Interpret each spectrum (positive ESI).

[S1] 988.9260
689.644;999 C45H85O4+
603.534;412 C39H71O4+
577.519;202 C37H69O4+
715.658;195 C47H87O4+
717.674;158 C47H89O4+
95.085;149 C7H11+
265.252;147 C18H33O+
575.503;118 C37H67O4+
109.101;115 C8H13+
121.101;95 C9H13+
97.100;91 C7H13+
149.134;91
611.993;66
151.914;65
186.869;63
135.117;63 C10H15+
506.529;63 C34H68NO+
254.858;62
582.267;62
687.644;60
424.419;59
490.552;59
696.616;59 C42H82NO6+
111.113;58
288.253;58 C16H34NO3+
226.882;58
721.195;57
729.769;56
198.932;56
742.079;54
196.783;54
107.914;52
572.093;52
152.915;50
181.043;50
Result: triacylglycerol; TG 60:2; C63H118O6; [M+NH4]+. Retention 31.2 min.

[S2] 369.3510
369.352;999 C27H45+ (precursor)
161.133;132 C12H17+
147.117;114 C11H15+
135.117;98 C10H15+
175.148;65 C13H19+ (loss of C14H26)
243.211;62 C18H27+ (loss of C9H18)
149.133;60 C11H17+
259.242;57 C19H31+ (loss of C8H14)
109.101;56 C8H13+
215.180;50 C16H23+ (loss of C11H22)
257.227;48 C19H29+ (loss of C8H16)
189.164;45 C14H21+ (loss of C13H24)
95.085;40 C7H11+
203.180;39 C15H23+ (loss of C12H22)
233.227;39 C17H29+ (loss of C10H16)
287.274;37 C21H35+ (loss of C6H10)
273.258;35 C20H33+ (loss of C7H12)
163.148;32 C12H19+
123.117;31 C9H15+
229.195;31 C17H25+ (loss of C10H20)
219.211;27 C16H27+ (loss of C11H18)
201.164;27 C15H21+ (loss of C12H24)
121.101;26 C9H13+
205.196;25 C15H25+ (loss of C12H20)
247.243;24 C18H31+ (loss of C9H14)
133.101;22 C10H13+
217.195;22 C16H25+ (loss of C11H20)
97.101;19 C7H13+
111.117;16 C8H15+
245.227;16 C18H29+ (loss of C9H16)
107.086;15 C8H11+
137.133;15 C10H17+
313.290;15 C23H37+ (loss of C4H8)
177.165;14 C13H21+ (loss of C14H24)
193.195;14 C14H25+ (loss of C13H20)
151.148;14 C11H19+
Result: The ion is C27H45+. Class: Steroids and steroid derivatives. Estimated probability 1.00. Retention 30.4 min.

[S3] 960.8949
661.615;999 C43H81O4+
662.618;753
687.629;524 C45H83O4+
577.520;509 C37H69O4+
688.634;431
95.085;342 C7H11+
689.645;312 C45H85O4+
578.523;305
549.488;267 C35H65O4+
690.649;252
109.101;247 C8H13+
265.253;225 C18H33O+
97.101;217 C7H13+
659.598;199 C43H79O4+
605.552;180 C39H73O4+
121.101;171 C9H13+
135.117;169 C10H15+
123.117;169 C9H15+
575.504;162 C37H67O4+
603.536;151 C39H71O4+
660.601;133
550.493;128
633.582;108 C41H77O4+
111.117;107 C8H15+
137.133;103 C10H17+
606.553;103
149.133;98 C11H17+
349.347;97 C24H45O+
576.509;93
239.237;89 C16H31O+
237.222;88 C16H29O+
604.540;88
247.243;82 C18H31+
377.378;66 C26H49O+
634.587;66
151.148;61 C11H19+
Result: Level 3: TG 58:2 | C61H114O6 | [M+NH4]+. Retention 30.3 min.

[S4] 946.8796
675.629;999 C44H83O4+
647.598;843 C42H79O4+
673.613;467 C44H81O4+
661.614;426 C43H81O4+
95.085;423 C7H11+
109.101;307 C8H13+
135.117;291 C10H15+
645.582;272 C42H77O4+
121.101;269 C9H13+
575.505;225 C37H67O4+
97.101;204 C7H13+
123.117;198 C9H15+
561.488;193 C36H65O4+
633.582;193 C41H77O4+
547.473;169 C35H63O4+
265.253;160 C18H33O+
690.713;158 C46H92NO2+
619.567;158 C40H75O4+
149.133;141 C11H17+
649.614;140 C42H81O4+
111.117;139 C8H15+
549.488;137 C35H65O4+
577.519;132 C37H69O4+
617.551;127 C40H73O4+
591.536;124 C38H71O4+
237.222;121 C16H29O+
137.133;121 C10H17+
563.505;116 C36H67O4+
313.274;114 C19H37O3+
589.521;108 C38H69O4+
603.534;106 C39H71O4+
219.211;103 C16H27+
605.550;93 C39H73O4+
631.565;92 C41H75O4+
111.080;89 C7H11O+
659.597;85 C43H79O4+
Result: Level 3: TG 57:2 | C60H112O6 | [M+NH4]+. Retention 30.0 min.

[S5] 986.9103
687.629;999 C45H83O4+
689.645;563 C45H85O4+
715.663;483 C47H87O4+
575.505;467 C37H67O4+
95.085;401 C7H11+
603.536;319 C39H71O4+
713.645;307 C47H85O4+
109.101;297 C8H13+
265.253;251 C18H33O+
121.101;251 C9H13+
601.519;203 C39H69O4+
135.117;192 C10H15+
97.101;191 C7H13+
661.612;179 C43H81O4+
123.117;151 C9H15+
377.379;135 C26H49O+
149.133;122 C11H17+
685.612;117 C45H81O4+
137.133;110 C10H17+
339.291;99 C21H39O3+
107.086;87 C8H11+
659.594;86
349.347;83 C24H45O+
111.117;82 C8H15+
451.415;79 C29H55O3+
577.515;71
237.221;66 C16H29O+
633.586;63
605.552;62 C39H73O4+
93.070;60 C7H9+
247.242;60 C18H31+
629.554;59
219.211;56 C16H27+
631.567;56 C41H75O4+
163.149;49 C12H19+
239.239;48
Result: [M+NH4]+ of TG 60:3, C63H116O6 (rule-based lipid annotation). Retention 30.4 min.

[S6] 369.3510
369.352;999 C27H45+ (precursor)
161.133;138 C12H17+
147.117;122 C11H15+
135.117;93 C10H15+
175.148;65 C13H19+ (loss of C14H26)
149.133;59 C11H17+
215.180;58 C16H23+ (loss of C11H22)
259.243;56 C19H31+ (loss of C8H14)
243.211;54 C18H27+ (loss of C9H18)
109.101;51 C8H13+
95.085;49 C7H11+
257.227;48 C19H29+ (loss of C8H16)
189.164;47 C14H21+ (loss of C13H24)
203.180;44 C15H23+ (loss of C12H22)
233.227;37 C17H29+ (loss of C10H16)
287.274;35 C21H35+ (loss of C6H10)
273.258;34 C20H33+ (loss of C7H12)
123.117;31 C9H15+
229.196;30 C17H25+ (loss of C10H20)
163.148;28 C12H19+
247.243;28 C18H31+ (loss of C9H14)
121.101;28 C9H13+
201.164;26 C15H21+ (loss of C12H24)
219.211;26 C16H27+ (loss of C11H18)
217.195;24 C16H25+ (loss of C11H20)
133.101;22 C10H13+
205.195;21 C15H25+ (loss of C12H20)
245.227;20 C18H29+ (loss of C9H16)
97.101;18 C7H13+
111.117;16 C8H15+
151.149;16 C11H19+
137.133;15 C10H17+
177.164;15 C13H21+ (loss of C14H24)
187.148;14 C14H19+ (loss of C13H26)
107.086;14 C8H11+
313.290;14 C23H37+ (loss of C4H8)
Result: The ion is C27H45+. Class: Steroids and steroid derivatives. Estimated probability 1.00. Retention 29.9 min.

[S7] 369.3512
369.352;999 C27H45+ (precursor)
161.133;131 C12H17+
147.117;116 C11H15+
135.117;88 C10H15+
175.148;68 C13H19+ (loss of C14H26)
149.133;65 C11H17+
109.101;62 C8H13+
243.211;60 C18H27+ (loss of C9H18)
215.180;59 C16H23+ (loss of C11H22)
259.243;53 C19H31+ (loss of C8H14)
257.227;52 C19H29+ (loss of C8H16)
189.164;49 C14H21+ (loss of C13H24)
203.180;46 C15H23+ (loss of C12H22)
95.085;43 C7H11+
233.227;41 C17H29+ (loss of C10H16)
287.274;40 C21H35+ (loss of C6H10)
163.148;38 C12H19+
123.117;37 C9H15+
273.258;33 C20H33+ (loss of C7H12)
229.195;32 C17H25+ (loss of C10H20)
121.101;29 C9H13+
219.211;28 C16H27+ (loss of C11H18)
201.164;28 C15H21+ (loss of C12H24)
217.195;25 C16H25+ (loss of C11H20)
133.101;24 C10H13+
247.243;24 C18H31+ (loss of C9H14)
205.195;23 C15H25+ (loss of C12H20)
111.117;20 C8H15+
97.101;18 C7H13+
107.086;17 C8H11+
137.133;17 C10H17+
193.195;16 C14H25+ (loss of C13H20)
177.164;16 C13H21+ (loss of C14H24)
261.258;14 C19H33+ (loss of C8H12)
151.148;14 C11H19+
245.227;14 C18H29+ (loss of C9H16)
Result: The ion is C27H45+. Class: Steroids and steroid derivatives. Estimated probability 1.00. Retention 30.2 min.

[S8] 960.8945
689.645;999 C45H85O4+
661.614;943 C43H81O4+
575.504;582 C37H67O4+
95.085;387 C7H11+
687.629;384 C45H83O4+
135.117;266 C10H15+
690.649;256
662.617;251
121.101;242 C9H13+
109.101;241 C8H13+
97.101;225 C7H13+
577.519;211 C37H69O4+
265.253;192 C18H33O+
123.117;184 C9H15+
549.488;165 C35H65O4+
663.630;157 C43H83O4+
603.536;154 C39H71O4+
659.599;145 C43H79O4+
237.222;137 C16H29O+
576.507;131
219.211;130 C16H27+
111.117;129 C8H15+
425.400;119 C27H53O3+
547.473;118 C35H63O4+
688.633;116
149.133;114 C11H17+
137.133;112 C10H17+
339.290;104 C21H39O3+
605.551;88 C39H73O4+
239.237;84 C16H31O+
313.274;76 C19H37O3+
247.243;72 C18H31+
633.581;70 C41H77O4+
93.070;65 C7H9+
107.086;63 C8H11+
439.236;62
Result: Lipid: TG 58:2 (C61H114O6, [M+NH4]+). Retention 30.4 min.

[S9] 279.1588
149.023;999 C8H5O3+ (loss of C8H18O)
279.156;140
137.097;31
206.104;31
Result: C16H23O4+; most likely C16H22O4 as [M+H]+. No structure assigned. Class: Benzene and substituted derivatives. Estimated probability 0.97. Retention 31.1 min.
Chance of each structure for C16H22O4 [M+H]+: Dibutyl phthalate, CCCCOC(=O)c1ccccc1C(=O)OCCCC (0.46); Diisobutyl phthalate, CC(C)COC(=O)c1ccccc1C(=O)OCC(C)C (0.08); MEHP, CCCCC(CC)COC(=O)c1ccccc1C(=O)O (0.05); Octyl hydrogen phthalate, CCCCCCCCOC(=O)c1ccccc1C(=O)O (0.05); not listed (0.36)

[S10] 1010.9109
687.629;999 C45H83O4+
95.085;429 C7H11+
121.101;385 C9H13+
135.117;340 C10H15+
633.582;314 C41H77O4+
109.101;308 C8H13+
339.289;262 C21H39O3+
711.630;253 C47H83O4+
93.070;208 C7H9+
123.117;198 C9H15+
107.086;188 C8H11+
97.101;181 C7H13+
661.615;176 C43H81O4+
91.054;176 C7H7+
271.243;168 C20H31+
627.535;166 C41H71O4+
205.195;159 C15H25+
119.086;158 C9H11+
133.101;157 C10H13+
131.086;157 C10H11+
105.070;155 C8H9+
423.383;144 C27H51O3+
149.133;134 C11H17+
313.274;120 C19H37O3+
145.101;120 C11H13+
265.253;117 C18H33O+
159.117;113 C12H15+
111.117;110 C8H15+
289.253;110 C20H33O+
689.646;106 C45H85O4+
451.415;105 C29H55O3+
349.348;101 C24H45O+
737.648;100 C49H85O4+
311.258;94 C19H35O3+
659.595;93
599.501;90
Result: Level 3: TG 62:5 | C65H116O6 | [M+NH4]+. Retention 30.0 min.

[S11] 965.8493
965.854;999 C61H114NaO6+ (precursor)
683.597;80
709.612;79 C45H82NaO4+
661.615;75 C43H81O4+
599.502;74
577.520;63 C37H69O4+
687.630;63 C45H83O4+
571.472;37
662.619;33
684.601;31
710.616;30
549.489;29 C35H65O4+
688.634;28
600.506;25
711.627;23
689.645;21
578.524;20
681.581;20 C43H78NaO4+
627.534;17
659.599;16 C43H79O4+
95.086;15 C7H11+
605.552;15 C39H73O4+
109.101;12 C8H13+
265.253;11 C18H33O+
572.475;11
655.567;10 C43H75O4+
550.493;9
97.101;9 C7H13+
712.631;9
737.645;9 C47H86NaO4+
349.348;9 C24H45O+
682.584;9
123.117;8 C9H15+
633.584;8 C41H77O4+
715.662;8 C47H87O4+
239.238;8 C16H31O+
Result: Best ion formula, uncertain: C61H114NaO6+. Retention 30.2 min.

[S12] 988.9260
689.754;999 C48H97O+
603.630;334
577.605;203
715.774;166
717.765;151
971.967;132
575.586;122
687.790;81
605.634;68
661.723;30
Result: The ion is C63H122NO6+. Class: Glycerolipids. Estimated probability 0.93. Retention 31.2 min.

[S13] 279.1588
149.024;999 C8H5O3+ (loss of C8H18O)
279.157;130 C16H23O4+ (precursor)
96.878;36
Result: C16H23O4+; most likely C16H22O4 as [M+H]+. No structure assigned. Class: Benzene and substituted derivatives. Estimated probability 0.95. Retention 29.9 min.
Chance of each structure for C16H22O4 [M+H]+: Dibutyl phthalate, CCCCOC(=O)c1ccccc1C(=O)OCCCC (0.29); Diisobutyl phthalate, CC(C)COC(=O)c1ccccc1C(=O)OCC(C)C (0.08); Octyl hydrogen phthalate, CCCCCCCCOC(=O)c1ccccc1C(=O)O (0.07); not listed (0.56)

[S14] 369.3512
369.352;999 C27H45+ (precursor)
147.117;127 C11H15+
161.133;120 C12H17+
135.117;98 C10H15+
175.148;63 C13H19+ (loss of C14H26)
243.211;60 C18H27+ (loss of C9H18)
109.101;59 C8H13+
149.133;57 C11H17+
259.242;55 C19H31+ (loss of C8H14)
215.180;48 C16H23+ (loss of C11H22)
95.085;45 C7H11+
189.164;42 C14H21+ (loss of C13H24)
257.227;42 C19H29+ (loss of C8H16)
233.227;42 C17H29+ (loss of C10H16)
203.180;40 C15H23+ (loss of C12H22)
287.274;38 C21H35+ (loss of C6H10)
273.258;36 C20H33+ (loss of C7H12)
123.117;33 C9H15+
163.148;32 C12H19+
229.195;28 C17H25+ (loss of C10H20)
121.101;27 C9H13+
201.164;25 C15H21+ (loss of C12H24)
217.195;24 C16H25+ (loss of C11H20)
133.101;24 C10H13+
247.242;23 C18H31+ (loss of C9H14)
219.211;23 C16H27+ (loss of C11H18)
205.195;21 C15H25+ (loss of C12H20)
111.117;18 C8H15+
177.164;16 C13H21+ (loss of C14H24)
119.086;16 C9H11+
107.085;15 C8H11+
137.133;15 C10H17+
193.195;15 C14H25+ (loss of C13H20)
97.101;14 C7H13+
245.227;14 C18H29+ (loss of C9H16)
165.164;14 C12H21+
Result: The ion is C27H45+. Class: Steroids and steroid derivatives. Estimated probability 1.00. Retention 30.5 min.

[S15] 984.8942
661.614;999 C43H81O4+
95.085;499 C7H11+
109.101;422 C8H13+
121.101;397 C9H13+
633.581;367 C41H77O4+
135.117;287 C10H15+
683.599;265 C45H79O4+
685.613;249 C45H81O4+
123.117;247 C9H15+
711.630;245 C47H83O4+
313.274;220 C19H37O3+
601.517;213 C39H69O4+
731.498;212
97.101;205 C7H13+
655.565;198 C43H75O4+
607.566;198 C39H75O4+
93.070;184 C7H9+
107.086;183 C8H11+
687.627;174 C45H83O4+
271.242;172 C20H31+
205.195;160 C15H25+
423.383;157 C27H51O3+
341.305;147 C21H41O3+
111.117;141 C8H15+
131.086;140 C10H11+
91.054;134 C7H7+
119.086;132 C9H11+
689.645;130 C45H85O4+
715.662;128 C47H87O4+
732.492;127
149.133;127 C11H17+
349.347;126 C24H45O+
579.535;115 C37H71O4+
137.133;110 C10H17+
105.070;110 C8H9+
133.102;109 C10H13+
Result: Lipid: TG 60:4 (C63H114O6, [M+NH4]+). Sum composition; the individual chains are not resolved. Retention 29.9 min.

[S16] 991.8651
991.869;999 C63H116NaO6+ (precursor)
709.612;146
687.630;118 C45H83O4+
625.518;61
710.615;54
603.536;49 C39H71O4+
688.633;47
597.486;39
599.502;30
575.505;28 C37H67O4+
577.520;26 C37H69O4+
737.643;25
735.628;24 C47H84NaO4+
715.662;23 C47H87O4+
626.522;21
265.253;18 C18H33O+
713.645;17 C47H85O4+
604.540;16
95.086;14 C7H11+
598.492;13
738.646;11
109.101;10 C8H13+
736.632;10
97.101;10 C7H13+
576.509;9
121.101;8 C9H13+
600.507;8
716.664;8
714.651;8
349.347;8 C24H45O+
681.582;8
135.117;7 C10H15+
707.596;7 C45H80NaO4+
627.532;7 C39H72NaO4+
578.524;7
123.117;7 C9H15+
Result: Best ion formula, uncertain: C63H116NaO6+. Retention 30.2 min.

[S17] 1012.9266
713.646;999 C47H85O4+
603.535;339 C39H71O4+
715.662;331 C47H87O4+
601.520;330 C39H69O4+
95.085;315 C7H11+
687.628;280 C45H83O4+
109.101;224 C8H13+
135.117;207 C10H15+
121.101;204 C9H13+
265.253;203 C18H33O+
629.554;167
97.101;134 C7H13+
123.117;107 C9H15+
149.133;103 C11H17+
339.292;93
377.378;91 C26H49O+
111.117;84 C8H15+
685.610;81
247.243;79 C18H31+
93.070;74 C7H9+
107.086;65 C8H11+
137.133;64 C10H17+
741.676;59 C49H89O4+
631.562;58
739.662;55 C49H87O4+
291.269;49 C20H35O+
375.362;46 C26H47O+
659.603;44
177.164;42 C13H21+
711.627;42 C47H83O4+
605.560;40
668.355;35
825.908;32
328.295;32
978.617;32
657.573;32
Result: Lipid: TG 62:4 (C65H118O6, [M+NH4]+). Retention 30.3 min.

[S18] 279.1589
149.023;999 C8H5O3+ (loss of C8H18O)
279.157;119 C16H23O4+ (precursor)
256.145;31
Result: C16H23O4+; most likely C16H22O4 as [M+H]+. No structure assigned. Class: Benzene and substituted derivatives. Estimated probability 0.95. Retention 30.7 min.
Chance of each structure for C16H22O4 [M+H]+: Dibutyl phthalate, CCCCOC(=O)c1ccccc1C(=O)OCCCC (0.29); Diisobutyl phthalate, CC(C)COC(=O)c1ccccc1C(=O)OCC(C)C (0.08); Octyl hydrogen phthalate, CCCCCCCCOC(=O)c1ccccc1C(=O)O (0.07); not listed (0.56)

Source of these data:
Organism or sample type: Homo sapiens
Acquired on: LTQ Orbitrap Velos
Run details: method: lipidomics LC-MS/MS positive mode, LTQ Orbitrap Velos; time: 72 h; treatment: Ebola virus infection; extract: chloroform/methanol lipid phase (MPLEx); material: hepatocarcinoma cell line cells
Project: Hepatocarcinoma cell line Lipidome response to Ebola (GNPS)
Keywords: omics, lipidomics, Ebola
